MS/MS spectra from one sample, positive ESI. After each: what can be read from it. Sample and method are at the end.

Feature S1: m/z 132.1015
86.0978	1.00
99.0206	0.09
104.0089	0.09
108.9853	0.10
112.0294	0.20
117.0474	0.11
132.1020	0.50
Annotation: Ion C6H14NO2+, likely [M+H]+ of C6H13NO2; structure open. Class: Carboxylic acids and derivatives. Estimated probability 0.99. Retention 400 s.
Chance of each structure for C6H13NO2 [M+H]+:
- Isoleucine, CCC(C)C(N)C(=O)O 13%
- Leucine, CC(C)CC(N)C(=O)O 5%
- none of these 82%
Peaks:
- 86.0978 C5H12N+ (loss of CH2O2)
- 132.1020 precursor

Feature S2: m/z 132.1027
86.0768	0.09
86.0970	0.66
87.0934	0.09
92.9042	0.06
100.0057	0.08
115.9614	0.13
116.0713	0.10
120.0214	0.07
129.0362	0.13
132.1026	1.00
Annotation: Ion C6H14NO2+, likely [M+H]+ of C6H13NO2; structure open. Class: Carboxylic acids and derivatives. Estimated probability 0.97. Retention 564 s.
Chance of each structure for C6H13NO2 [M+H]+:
- Leucine, CC(C)CC(N)C(=O)O 10%
- none of these 90%
Peaks:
- 86.0970 C5H12N+ (loss of CH2O2)
- 116.0713 C5H10NO2+ (loss of CH4)
- 132.1026 precursor

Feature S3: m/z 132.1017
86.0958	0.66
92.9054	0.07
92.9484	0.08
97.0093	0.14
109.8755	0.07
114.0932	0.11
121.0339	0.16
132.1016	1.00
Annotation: Ion C6H14NO2+, likely [M+H]+ of C6H13NO2; structure open. Estimated probability 0.96. Retention 566 s.
Chance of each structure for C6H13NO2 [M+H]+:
- Leucine, CC(C)CC(N)C(=O)O 45%
- none of these 55%
Peaks:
- 86.0958 C5H12N+ (loss of CH2O2)
- 132.1016 precursor

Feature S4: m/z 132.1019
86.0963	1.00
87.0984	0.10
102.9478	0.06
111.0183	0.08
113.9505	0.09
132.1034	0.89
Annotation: Ion C6H14NO2+, likely [M+H]+ of C6H13NO2; structure open. Class: Carboxylic acids and derivatives. Estimated probability 0.98. Retention 570 s.
Chance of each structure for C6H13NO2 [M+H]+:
- Leucine, CC(C)CC(N)C(=O)O 36%
- Isoleucine, CCC(C)C(N)C(=O)O 5%
- none of these 59%
Peaks:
- 86.0963 C5H12N+ (loss of CH2O2)
- 132.1034 precursor

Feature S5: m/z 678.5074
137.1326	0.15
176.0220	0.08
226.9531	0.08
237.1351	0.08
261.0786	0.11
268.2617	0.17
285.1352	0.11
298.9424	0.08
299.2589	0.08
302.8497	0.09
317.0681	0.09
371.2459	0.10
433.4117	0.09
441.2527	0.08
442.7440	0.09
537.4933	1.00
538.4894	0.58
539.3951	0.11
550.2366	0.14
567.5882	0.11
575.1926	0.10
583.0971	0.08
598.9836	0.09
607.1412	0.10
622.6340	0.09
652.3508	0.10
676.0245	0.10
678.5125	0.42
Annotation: phosphatidylethanolamine; PE 31:0; C36H72NO8P; [M+H]+. Retention 570 s.
Peaks:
- 137.1326 C10H17+
- 299.2589 C18H35O3+
- 678.5125 precursor

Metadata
Mass spectrometer: maXis
Run details: run type: blank
Data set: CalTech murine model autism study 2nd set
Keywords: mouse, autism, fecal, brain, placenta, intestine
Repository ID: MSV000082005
